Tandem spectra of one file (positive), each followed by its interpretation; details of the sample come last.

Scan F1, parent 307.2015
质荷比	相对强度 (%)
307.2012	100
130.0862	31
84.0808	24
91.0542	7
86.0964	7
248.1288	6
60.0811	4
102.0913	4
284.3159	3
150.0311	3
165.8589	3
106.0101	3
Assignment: Ion C17H27N2O3+, likely [M]+ of C17H27N2O3; structure open. Retention 1.2 min.
Fragment ions: 307.2012: C17H27N2O3+ (precursor) | 248.1288: C14H18NO3+ loss of C3H9N | 130.0862: C6H12NO2+ | 102.0913: C5H12NO+ | 91.0542: C7H7+ | 86.0964: C5H12N+ | 84.0808: C5H10N+ | 60.0811: C3H10N+
Structure candidates for C17H27N2O3 [M]+, most likely first: C[N+](C)(C)CCCCC(NC(=O)Cc1ccccc1)C(=O)O (in silico), p=19% | something else, p=81%

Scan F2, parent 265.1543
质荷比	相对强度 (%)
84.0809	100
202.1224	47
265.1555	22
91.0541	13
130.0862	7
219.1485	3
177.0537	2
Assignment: Ion C14H21N2O3+, likely [M+H]+ of C14H20N2O3; structure open. Class: Carboxylic acids and derivatives. Retention 1.2 min.
Fragment ions: 265.1555: C14H21N2O3+ (precursor) | 202.1224: C13H16NO+ loss of CH5NO2 | 130.0862: C6H12NO2+ | 91.0541: C7H7+ | 84.0809: C5H10N+
Structure candidates for C14H20N2O3 [M+H]+, most likely first: 2-amino-6-[(2-phenylacetyl)amino]hexanoic acid, NC(CCCCNC(=O)Cc1ccccc1)C(=O)O (in silico), p=21% | something else, p=79%

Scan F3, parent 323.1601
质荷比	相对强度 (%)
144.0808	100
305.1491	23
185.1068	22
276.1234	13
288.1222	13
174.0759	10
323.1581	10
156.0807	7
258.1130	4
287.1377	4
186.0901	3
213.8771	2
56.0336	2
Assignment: Ion C16H23N2O5+, likely [M+H]+ of C16H22N2O5; structure open. Retention 1.4 min.
Fragment ions: 323.1581: C16H23N2O5+ (precursor) | 305.1491: C16H21N2O4+ loss of H2O | 288.1222: C16H18NO4+ loss of H2O + NH3 | 276.1234: C15H18NO4+ loss of CH5NO | 258.1130: C15H16NO3+ loss of CH7NO2 | 185.1068: C12H13N2+ | 174.0759: C7H12NO4+ | 156.0807: C11H10N+ | 144.0808: C10H10N+
Structure candidates for C16H22N2O5 [M+H]+, most likely first: OCC1OC(O)C(NCCc2c[nH]c3ccccc23)C(O)C1O (in silico), p=7% | NCCc1cn(C2OC(CO)C(O)C(O)C2O)c2ccccc12, p=6% | OCC1OC(NCCc2c[nH]c3ccccc23)C(O)C(O)C1O (in silico), p=3% | something else, p=84%

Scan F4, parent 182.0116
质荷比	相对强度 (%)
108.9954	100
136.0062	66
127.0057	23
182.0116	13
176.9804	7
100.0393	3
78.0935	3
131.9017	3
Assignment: The ion is C4H8NO5S+. Retention 1.5 min.
Fragment ions: 182.0116: C4H8NO5S+ (precursor) | 136.0062: C3H6NO3S+ loss of CH2O2 | 127.0057: C2H7O4S+ loss of C2HNO | 108.9954: C2H5O3S+ loss of C2H3NO2

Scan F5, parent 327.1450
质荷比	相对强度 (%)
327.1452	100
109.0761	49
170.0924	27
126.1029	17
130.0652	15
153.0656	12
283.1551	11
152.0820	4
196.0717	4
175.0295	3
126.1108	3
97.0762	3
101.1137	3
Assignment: Ion C17H19N4O3+, likely [M+H]+ of C17H18N4O3; structure open. Class: Carboxylic acids and derivatives. Retention 1.5 min.
Fragment ions: 327.1452: C17H19N4O3+ (precursor) | 283.1551: C16H19N4O+ loss of CO2 | 196.0717: C8H10N3O3+ | 170.0924: C7H12N3O2+ | 153.0656: C7H9N2O2+ | 152.0820: C7H10N3O+ | 130.0652: C9H8N+ | 126.1029: C6H12N3+ | 109.0761: C6H9N2+ | 97.0762: C5H9N2+
Structure candidates for C17H18N4O3 [M+H]+, most likely first: Cn1cncc1CC(NC(=O)Cc1c[nH]c2ccccc12)C(=O)O (in silico), p=21% | something else, p=79%

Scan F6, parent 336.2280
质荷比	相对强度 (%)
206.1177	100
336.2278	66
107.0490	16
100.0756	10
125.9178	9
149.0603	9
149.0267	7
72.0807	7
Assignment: Ion C18H30N3O3+, likely [M+H]+ of C18H29N3O3; structure open. Class: Phenols. Retention 1.5 min.
Fragment ions: 336.2278: C18H30N3O3+ (precursor) | 206.1177: C12H16NO2+ | 149.0603: C9H9O2+ | 107.0490: C7H7O+ | 100.0756: C5H10NO+ | 72.0807: C4H10N+
Structure candidates for C18H29N3O3 [M+H]+, most likely first: CC(=O)NCCCCNCCCNC(=O)CCc1ccc(O)cc1 (in silico), p=22% | something else, p=78%

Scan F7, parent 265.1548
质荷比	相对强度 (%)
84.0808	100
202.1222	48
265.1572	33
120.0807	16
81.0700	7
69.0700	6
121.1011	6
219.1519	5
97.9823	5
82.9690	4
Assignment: Ion C14H21N2O3+, likely [M+H]+ of C14H20N2O3; structure open. Class: Carboxylic acids and derivatives. Retention 1.6 min.
Fragment ions: 265.1572: C14H21N2O3+ (precursor) | 202.1222: C13H16NO+ loss of CH5NO2 | 121.1011: C9H13+ | 120.0807: C8H10N+ | 84.0808: C5H10N+ | 81.0700: C6H9+ | 69.0700: C5H9+
Structure candidates for C14H20N2O3 [M+H]+, most likely first: 2-amino-6-[(2-phenylacetyl)amino]hexanoic acid, NC(CCCCNC(=O)Cc1ccccc1)C(=O)O (in silico), p=21% | something else, p=79%

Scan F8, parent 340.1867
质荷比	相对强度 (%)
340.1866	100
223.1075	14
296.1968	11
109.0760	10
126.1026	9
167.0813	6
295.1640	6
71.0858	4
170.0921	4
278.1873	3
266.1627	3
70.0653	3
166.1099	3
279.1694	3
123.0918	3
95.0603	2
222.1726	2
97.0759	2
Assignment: Ion formula probably C16H26N3O5+. Retention 1.7 min.
Fragment ions: 340.1866: C16H26N3O5+ (precursor) | 296.1968: C15H26N3O3+ loss of CO2 | 279.1694: C15H23N2O3+ loss of CH3NO2 | 266.1627: C14H22N2O3+• | 223.1075: C11H15N2O3+ | 222.1726: C13H22N2O+• | 170.0921: C7H12N3O2+ | 167.0813: C8H11N2O2+ | 166.1099: C9H14N2O+• | 126.1026: C6H12N3+ | 123.0918: C7H11N2+ | 109.0760: C6H9N2+ | 97.0759: C5H9N2+ | 95.0603: C5H7N2+ | 71.0858: C5H11+ | 70.0653: C4H8N+

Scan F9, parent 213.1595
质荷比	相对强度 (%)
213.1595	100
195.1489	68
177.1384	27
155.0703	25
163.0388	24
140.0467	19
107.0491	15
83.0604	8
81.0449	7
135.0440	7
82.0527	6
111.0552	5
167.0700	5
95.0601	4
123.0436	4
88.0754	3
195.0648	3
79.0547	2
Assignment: Ion C11H21N2O2+, likely [M+H]+ of C11H20N2O2; structure open. Retention 1.9 min.
Fragment ions: 213.1595: C11H21N2O2+ (precursor) | 195.1489: C11H19N2O+ loss of H2O | 177.1384: C11H17N2+ loss of 2 H2O | 111.0552: C5H7N2O+ | 107.0491: C7H7O+ | 95.0601: C5H7N2+ | 88.0754: C4H10NO+ | 83.0604: C4H7N2+ | 81.0449: C4H5N2+

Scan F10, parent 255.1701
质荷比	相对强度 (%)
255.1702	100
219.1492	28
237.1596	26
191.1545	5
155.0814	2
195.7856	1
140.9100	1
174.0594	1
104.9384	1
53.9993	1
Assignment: Ion C13H23N2O3+, likely [M+H]+ of C13H22N2O3; structure open. Retention 2.2 min.
Fragment ions: 255.1702: C13H23N2O3+ (precursor) | 237.1596: C13H21N2O2+ loss of H2O | 219.1492: C13H19N2O+ loss of 2 H2O | 191.1545: C12H19N2+ loss of CH2O2 + H2O | 155.0814: C7H11N2O2+
Structure candidates for C13H22N2O3 [M+H]+, most likely first: O=C(O)CCCCCCCCC(O)c1cnc[nH]1 (in silico), p=11% | something else, p=89%

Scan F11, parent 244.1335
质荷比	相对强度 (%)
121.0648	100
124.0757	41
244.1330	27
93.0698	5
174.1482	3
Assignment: The ion is C15H18NO2+. Retention 2.2 min.
Fragment ions: 244.1330: C15H18NO2+ (precursor) | 124.0757: C7H10NO+ | 121.0648: C8H9O+ | 93.0698: C7H9+

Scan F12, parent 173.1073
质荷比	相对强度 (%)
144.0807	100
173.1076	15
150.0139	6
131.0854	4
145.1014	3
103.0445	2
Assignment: The ion is C11H13N2+. Retention 2.2 min.
Fragment ions: 173.1076: C11H13N2+ (precursor) | 144.0807: C10H10N+ loss of CH3N | 131.0854: C10H11+ loss of CH2N2

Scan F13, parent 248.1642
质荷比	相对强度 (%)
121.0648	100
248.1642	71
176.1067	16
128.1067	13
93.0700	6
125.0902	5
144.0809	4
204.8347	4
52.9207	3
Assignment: The ion is C15H22NO2+. Class: Phenols. Retention 2.2 min.
Fragment ions: 248.1642: C15H22NO2+ (precursor) | 176.1067: C11H14NO+ loss of C4H8O | 128.1067: C7H14NO+ | 121.0648: C8H9O+ | 93.0700: C7H9+
Structure candidates for C15H21NO2 [M+H]+, most likely first: N-[2-(4-hydroxyphenyl)ethyl]cyclohexanecarboxamide, O=C(NCCc1ccc(O)cc1)C1CCCCC1, p=12% | CCCCC=CC(=O)NCCc1ccc(O)cc1 (in silico), p=5% | something else, p=83%

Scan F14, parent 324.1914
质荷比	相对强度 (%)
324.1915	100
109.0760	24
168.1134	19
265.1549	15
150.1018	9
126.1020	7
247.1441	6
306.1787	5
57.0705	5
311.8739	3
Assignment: Ion C16H26N3O4+, likely [M+H]+ of C16H25N3O4; structure open. Retention 2.3 min.
Fragment ions: 324.1915: C16H26N3O4+ (precursor) | 265.1549: C14H21N2O3+ loss of C2H5NO | 247.1441: C14H19N2O2+ loss of C2H7NO2 | 168.1134: C8H14N3O+ | 150.1018: C8H12N3+ | 126.1020: C6H12N3+ | 109.0760: C6H9N2+ | 57.0705: C4H9+

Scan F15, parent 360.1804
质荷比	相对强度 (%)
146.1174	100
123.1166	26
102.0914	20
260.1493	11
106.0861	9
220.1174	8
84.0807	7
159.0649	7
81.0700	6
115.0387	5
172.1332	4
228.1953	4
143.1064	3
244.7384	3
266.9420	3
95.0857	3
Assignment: Ion formula probably C20H26NO5+. Retention 2.5 min.
Fragment ions: 260.1493: C12H22NO5+ | 220.1174: C9H18NO5+ | 172.1332: C9H18NO2+ | 159.0649: C7H11O4+ | 146.1174: C7H16NO2+ | 123.1166: C9H15+ | 115.0387: C5H7O3+ | 106.0861: C4H12NO2+ | 102.0914: C5H12NO+ | 84.0807: C5H10N+ | 81.0700: C6H9+

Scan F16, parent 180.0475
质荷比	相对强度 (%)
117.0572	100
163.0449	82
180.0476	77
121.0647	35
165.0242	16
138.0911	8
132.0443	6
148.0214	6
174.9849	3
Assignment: Ion C9H10NOS+, likely [M+H]+ of C9H9NOS; structure open. Class: Indoles and derivatives. Retention 2.5 min.
Fragment ions: 180.0476: C9H10NOS+ (precursor) | 165.0242: C8H7NOS+• | 163.0449: C9H9NS+• | 148.0214: C8H6NS+ loss of CH4O | 132.0443: C8H6NO+ loss of CH4S | 121.0647: C8H9O+ loss of CHNS | 117.0572: C8H7N+•
Structure candidates for C9H9NOS [M+H]+, most likely first: 3-methylsulfinyl-1H-indole, CS(=O)c1c[nH]c2ccccc12, p=20% | something else, p=80%

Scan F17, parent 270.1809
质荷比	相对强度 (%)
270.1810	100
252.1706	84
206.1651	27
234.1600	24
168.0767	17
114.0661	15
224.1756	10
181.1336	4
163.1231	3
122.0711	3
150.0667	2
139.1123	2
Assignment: Ion C13H24N3O3+, likely [M+H]+ of C13H23N3O3; structure open. Retention 2.5 min.
Fragment ions: 270.1810: C13H24N3O3+ (precursor) | 252.1706: C13H22N3O2+ loss of H2O | 234.1600: C13H20N3O+ loss of 2 H2O | 224.1756: C12H22N3O+ loss of CH2O2 | 206.1651: C12H20N3+ loss of CH2O2 + H2O | 181.1336: C10H17N2O+ loss of C3H7NO2 | 168.0767: C7H10N3O2+ | 114.0661: C4H8N3O+

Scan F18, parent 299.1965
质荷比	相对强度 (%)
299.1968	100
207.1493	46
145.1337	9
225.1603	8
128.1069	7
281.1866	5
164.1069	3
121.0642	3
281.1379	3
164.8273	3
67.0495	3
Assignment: Ion formula probably C15H27N2O4+. Retention 2.5 min.
Fragment ions: 299.1968: C15H27N2O4+ (precursor) | 281.1866: C15H25N2O3+ loss of H2O | 225.1603: C12H21N2O2+ loss of C3H6O2 | 207.1493: C12H19N2O+ loss of C3H8O3 | 164.1069: C10H14NO+ | 145.1337: C7H17N2O+ | 128.1069: C7H14NO+ | 121.0642: C8H9O+

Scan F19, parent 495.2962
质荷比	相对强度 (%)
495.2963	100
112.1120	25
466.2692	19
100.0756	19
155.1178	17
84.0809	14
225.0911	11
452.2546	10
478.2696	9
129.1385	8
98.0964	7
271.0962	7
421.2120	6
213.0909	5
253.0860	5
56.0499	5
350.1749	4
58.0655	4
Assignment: Ion C28H39N4O4+, likely [M+H]+ of C28H38N4O4; structure open. Class: Macrolactams. Retention 2.5 min.
Fragment ions: 495.2963: C28H39N4O4+ (precursor) | 478.2696: C28H36N3O4+ loss of NH3 | 466.2692: C27H36N3O4+ loss of CH3N | 452.2546: C26H34N3O4+ loss of C2H5N | 421.2120: C25H29N2O4+ loss of C3H10N2 | 350.1749: C22H24NO3+ | 271.0962: C16H15O4+ | 253.0860: C16H13O3+ | 225.0911: C15H13O2+ | 213.0909: C14H13O2+ | 155.1178: C8H15N2O+ | 129.1385: C7H17N2+ | 112.1120: C7H14N+ | 100.0756: C5H10NO+ | 98.0964: C6H12N+ | 84.0809: C5H10N+ | 58.0655: C3H8N+ | 56.0499: C3H6N+
Structure candidates for C28H38N4O4 [M+H]+, most likely first: O=C1CC2NCCCNCCCCN(CCCN1)C(=O)CCc1ccc(O)c(c1)Oc1ccc2cc1 (in silico), p=18% | something else, p=82%

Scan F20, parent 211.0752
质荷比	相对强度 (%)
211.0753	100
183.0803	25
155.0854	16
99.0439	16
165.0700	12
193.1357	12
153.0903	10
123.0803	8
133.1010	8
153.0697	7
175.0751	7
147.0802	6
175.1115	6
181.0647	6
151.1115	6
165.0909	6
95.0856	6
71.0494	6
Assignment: The ion is best explained as C14H11O2+. Retention 2.5 min.
Fragment ions: 211.0753: C14H11O2+ (precursor) | 183.0803: C13H11O+ loss of CO | 181.0647: C13H9O+ loss of CH2O | 165.0700: C13H9+ loss of CH2O2 | 155.0854: C12H11+ loss of C2O2 | 153.0697: C12H9+ loss of C2H2O2

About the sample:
Source given for the study: environmental samples
Mass spectrometer: Q Exactive
Preparation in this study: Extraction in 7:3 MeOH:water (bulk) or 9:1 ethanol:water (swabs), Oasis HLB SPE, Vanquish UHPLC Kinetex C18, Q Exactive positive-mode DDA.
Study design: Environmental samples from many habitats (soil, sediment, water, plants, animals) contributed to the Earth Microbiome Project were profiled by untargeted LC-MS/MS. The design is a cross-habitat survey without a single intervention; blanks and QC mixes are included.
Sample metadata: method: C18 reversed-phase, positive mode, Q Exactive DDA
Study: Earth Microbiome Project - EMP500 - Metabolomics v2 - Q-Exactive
